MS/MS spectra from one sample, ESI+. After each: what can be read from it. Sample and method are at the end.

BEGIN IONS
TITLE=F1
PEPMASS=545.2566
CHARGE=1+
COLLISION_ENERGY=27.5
81.071 1 C6H9+
93.071 1 C7H9+
95.086 1 C7H11+
105.070 1 C8H9+
107.086 1 C8H11+
109.102 1 C8H13+
119.086 1 C9H11+
121.102 1 C9H13+
275.074 1 C9H16NaO8+
333.081 1 C11H18NaO10+
335.095 12 C11H20NaO10+
413.214 3
527.247 3 C24H40NaO11+ loss of H2O
545.257 100 precursor
END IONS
Ion C24H42NaO12+, likely [M+Na]+ of C24H42O12; structure open.

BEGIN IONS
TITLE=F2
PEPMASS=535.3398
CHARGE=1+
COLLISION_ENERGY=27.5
67.055 4 C5H7+
79.055 3 C6H7+
81.071 7 C6H9+
93.071 5 C7H9+
95.086 5 C7H11+
105.070 3 C8H9+
107.086 4 C8H11+
109.101 3 C8H13+
119.086 5 C9H11+
121.102 4 C9H13+
145.101 4 C11H13+
159.117 4 C12H15+
475.319 15 C30H44NaO3+ loss of C2H4O2
535.339 100 precursor
END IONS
Ion C32H48NaO5+, likely [M+Na]+ of C32H48O5; structure open.

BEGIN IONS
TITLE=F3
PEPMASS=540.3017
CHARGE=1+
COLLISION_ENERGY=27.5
69.071 11 C5H9+
73.029 12 C3H5O2+
81.071 10 C6H9+
85.029 18 C4H5O2+
95.086 18 C7H11+
97.029 15 C5H5O2+
107.086 14 C8H11+
109.101 17 C8H13+
119.086 16 C9H11+
133.101 28 C10H13+
135.117 29 C10H15+
175.148 52 C13H19+
193.159 60 C13H21O+
211.169 100 C13H23O2+
END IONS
Ion C24H46NO12+, likely [M+NH4]+ of C24H42O12; structure open.

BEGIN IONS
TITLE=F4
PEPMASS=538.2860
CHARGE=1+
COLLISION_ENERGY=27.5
69.034 15 C4H5O+
73.029 15
83.050 13 C5H7O+
85.029 17 C4H5O2+
97.029 16 C5H5O2+
107.086 42 C8H11+
115.039 10 C5H7O3+
121.101 8 C9H13+
133.101 13 C10H13+
151.112 7 C10H15O+
153.091 8 C9H13O2+
173.132 9 C13H17+
191.143 100 C13H19O+
209.154 30 C13H21O2+
END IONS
C24H40O12, [M+NH4]+, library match (level 2). SMILES CC(C=CC1(O)C(C)CC(=O)CC1(C)C)OC1OC(COC2OCC(O)C(O)C2O)C(O)C(O)C1O Stereochemistry is not determined.

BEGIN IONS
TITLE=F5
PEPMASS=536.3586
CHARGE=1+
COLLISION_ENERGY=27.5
105.071 32 C8H9+
107.086 32 C8H11+
119.086 81 C9H11+
121.101 49 C9H13+
133.101 42 C10H13+
135.117 37 C10H15+
161.133 42 C12H17+
163.149 30 C12H19+
173.132 33 C13H17+
175.148 100 C13H19+
193.159 46 C13H21O+
465.300 38 C30H41O4+ loss of H9NO3
483.311 61 C30H43O5+ loss of 2 H2O + NH3
501.322 71 C30H45O6+ loss of H2O + NH3
END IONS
Ion C30H50NO7+, likely [M+NH4]+ of C30H46O7; structure open.

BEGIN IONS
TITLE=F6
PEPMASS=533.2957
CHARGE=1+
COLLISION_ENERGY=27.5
69.034 43 C4H5O+
73.029 27 C3H5O2+
85.029 80 C4H5O2+
95.086 31 C7H11+
97.029 59 C5H5O2+
105.070 24 C8H9+
107.086 21 C8H11+
109.101 21 C8H13+
127.039 19 C6H7O3+
133.101 26 C10H13+
145.049 19 C6H9O4+
147.117 27 C11H15+
203.180 100 C15H23+
221.190 51 C15H25O+
END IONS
The ion is C26H45O11+.

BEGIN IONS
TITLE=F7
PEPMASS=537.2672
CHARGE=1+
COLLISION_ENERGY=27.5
95.086 2 C7H11+
105.070 2 C8H9+
119.086 2 C9H11+
203.052 2 C6H12NaO6+
275.074 3 C9H16NaO8+
333.079 22 C11H18NaO10+
335.095 39 C11H20NaO10+
537.267 100 precursor
END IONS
Ion C26H42NaO10+, likely [M+Na]+ of C26H42O10; structure open. Likely class: Prenol lipids.

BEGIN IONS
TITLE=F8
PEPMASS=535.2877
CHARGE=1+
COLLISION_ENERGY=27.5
67.055 1 C5H7+
79.055 1 C6H7+
81.034 1 C5H5O+
81.070 1 C6H9+
85.029 2 C4H5O2+
91.055 1 C7H7+
95.050 1 C6H7O+
95.086 1 C7H11+
105.070 1 C8H9+
107.086 1 C8H11+
193.123 1 C12H17O2+
251.125 9 C12H20NaO4+
307.152 7 C15H24NaO5+
535.288 100 precursor
END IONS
Ion C27H44NaO9+, likely [M+Na]+ of C27H44O9; structure open.

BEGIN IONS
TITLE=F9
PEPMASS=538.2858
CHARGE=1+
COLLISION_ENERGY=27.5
69.034 11 C4H5O+
73.029 16 C3H5O2+
85.029 24 C4H5O2+
95.050 9 C6H7O+
97.029 17 C5H5O2+
109.065 9 C7H9O+
121.101 9 C9H13+
127.039 9 C6H7O3+
133.101 13 C10H13+
145.050 10 C6H9O4+
147.117 14 C11H15+
191.143 10 C13H19O+
209.154 30 C13H21O2+
227.164 100 C13H23O3+
END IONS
Ion C24H44NO12+, likely [M+NH4]+ of C24H40O12; structure open.

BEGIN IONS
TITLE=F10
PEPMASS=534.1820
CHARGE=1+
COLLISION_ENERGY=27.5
69.034 8 C4H5O+
85.029 26 C4H5O2+
97.029 8 C5H5O2+
127.039 5 C6H7O3+
145.050 5 C6H9O4+
147.044 5 C9H7O2+
177.055 12 C10H9O3+
191.070 13 C11H11O3+
215.070 5 C13H11O3+
219.065 13 C12H11O4+
221.045 5 C11H9O5+
229.086 4 C14H13O3+
231.066 6 C13H11O4+
337.092 100 C16H17O8+
END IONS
Ion C22H32NO14+, likely [M+NH4]+ of C22H28O14; structure open.

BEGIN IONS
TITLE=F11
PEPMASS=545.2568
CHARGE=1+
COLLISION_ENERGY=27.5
67.055 1 C5H7+
79.055 1 C6H7+
81.070 3 C6H9+
93.070 2 C7H9+
95.086 1 C7H11+
107.086 2 C8H11+
109.102 2 C8H13+
121.102 1 C9H13+
133.101 2 C10H13+
333.080 1 C11H18NaO10+
335.095 11 C11H20NaO10+
413.215 3 C19H34NaO8+
527.247 2 C24H40NaO11+ loss of H2O
545.258 100 precursor
END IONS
Ion C24H42NaO12+, likely [M+Na]+ of C24H42O12; structure open.

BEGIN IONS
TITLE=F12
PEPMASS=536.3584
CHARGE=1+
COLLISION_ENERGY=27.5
105.070 35 C8H9+
107.086 40 C8H11+
119.086 77 C9H11+
121.101 49 C9H13+
133.101 58 C10H13+
135.117 43 C10H15+
161.133 38 C12H17+
163.148 38 C12H19+
173.133 36 C13H17+
175.148 100 C13H19+
193.159 52 C13H21O+
465.302 37 C30H41O4+ loss of H9NO3
483.312 73 C30H43O5+ loss of 2 H2O + NH3
501.322 91 C30H45O6+ loss of H2O + NH3
END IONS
Ion C30H50NO7+, likely [M+NH4]+ of C30H46O7; structure open.

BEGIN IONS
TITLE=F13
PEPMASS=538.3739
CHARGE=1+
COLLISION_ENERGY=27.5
79.055 4 C6H7+
81.071 5 C6H9+
134.060 19 C8H8NO+
136.076 4 C8H10NO+
152.071 9 C8H10NO2+
178.086 7 C10H12NO2+
180.066 4 C9H10NO3+
180.102 8 C10H14NO2+
206.081 14 C11H12NO3+
224.091 4 C11H14NO4+
484.342 6 C30H46NO4+ loss of 3 H2O
502.353 20 C30H48NO5+ loss of 2 H2O
520.364 25 C30H50NO6+ loss of H2O
538.375 100 precursor
END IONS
Ion C30H52NO7+, likely [M+H]+ of C30H51NO7; structure open.

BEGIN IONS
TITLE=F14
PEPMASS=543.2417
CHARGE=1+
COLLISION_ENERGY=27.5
275.071 1 C18H11O3+
333.080 1 C11H18NaO10+
335.095 6 C11H20NaO10+
411.198 1
543.241 100 precursor
END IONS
Ion C24H40NaO12+, likely [M+Na]+ of C24H40O12; structure open.

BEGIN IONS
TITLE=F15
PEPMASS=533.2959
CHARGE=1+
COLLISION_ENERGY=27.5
69.034 35 C4H5O+
73.029 44 C3H5O2+
81.071 43 C6H9+
85.029 74 C4H5O2+
95.086 67 C7H11+
97.029 57 C5H5O2+
105.070 38 C8H9+
107.086 46 C8H11+
109.102 50 C8H13+
119.086 47 C9H11+
133.101 40 C10H13+
203.180 100 C15H23+
221.190 80 C15H25O+
533.292 37 precursor
END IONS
The ion is C26H45O11+.

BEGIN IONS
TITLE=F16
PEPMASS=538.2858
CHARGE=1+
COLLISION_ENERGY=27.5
55.055 8 C4H7+
73.029 12 C3H5O2+
83.050 7 C5H7O+
83.086 9 C6H11+
85.029 11 C4H5O2+
95.050 41 C6H7O+
97.029 8 C5H5O2+
99.044 11 C5H7O2+
109.102 11 C8H13+
151.112 11 C10H15O+
153.091 17 C9H13O2+
167.143 14 C11H19O+
209.120 14 C15H15N+•
209.154 100 C13H21O2+
END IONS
Ion C24H44NO12+, likely [M+NH4]+ of C24H40O12; structure open.

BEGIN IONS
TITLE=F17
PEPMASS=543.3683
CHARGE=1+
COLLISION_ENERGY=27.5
55.055 17 C4H7+
67.055 25 C5H7+
79.055 22 C6H7+
81.071 23 C6H9+
91.055 19 C7H7+
93.070 18 C7H9+
95.086 15 C7H11+
105.070 19 C8H9+
117.070 12 C9H9+
119.086 13 C9H11+
131.086 16 C10H11+
145.101 13 C11H13+
525.357 22 C33H49O5+ loss of H2O
543.368 100 precursor
END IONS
The ion is C33H51O6+.

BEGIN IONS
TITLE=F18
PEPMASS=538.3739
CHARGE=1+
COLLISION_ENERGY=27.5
79.055 4 C6H7+
81.071 5 C6H9+
134.060 19 C8H8NO+
136.076 4 C8H10NO+
152.071 9 C8H10NO2+
178.086 7 C10H12NO2+
180.066 4 C9H10NO3+
180.102 8 C10H14NO2+
206.081 14 C11H12NO3+
224.091 4 C11H14NO4+
484.342 6 C30H46NO4+ loss of 3 H2O
502.353 20 C30H48NO5+ loss of 2 H2O
520.364 25 C30H50NO6+ loss of H2O
538.375 100 precursor
END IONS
Ion C30H52NO7+, likely [M+H]+ of C30H51NO7; structure open.

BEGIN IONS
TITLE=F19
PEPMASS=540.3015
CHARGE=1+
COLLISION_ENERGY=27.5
71.050 7 C4H7O+
73.029 7 C3H5O2+
85.029 12 C4H5O2+
93.070 8 C7H9+
95.086 9 C7H11+
97.029 8 C5H5O2+
107.086 9 C8H11+
109.102 12 C8H13+
133.101 12 C10H13+
135.117 25 C10H15+
153.127 11 C10H17O+
175.148 23 C13H19+
193.159 31 C13H21O+
211.169 100 C13H23O2+
END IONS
Ion C24H46NO12+, likely [M+NH4]+ of C24H42O12; structure open.

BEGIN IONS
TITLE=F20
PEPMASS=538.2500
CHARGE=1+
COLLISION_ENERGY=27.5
168.078 7
178.099 12 C11H14O2+•
179.070 5 C10H11O3+
181.086 16 C10H13O3+
194.094 14 C11H14O3+•
209.117 100 C12H17O3+
209.153 5 C13H21O2+
END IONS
Ion C23H40NO13+, likely [M+NH4]+ of C23H36O13; structure open.

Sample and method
Source given for the study: Ilex latifolia
Acquired on: Q Exactive
Title: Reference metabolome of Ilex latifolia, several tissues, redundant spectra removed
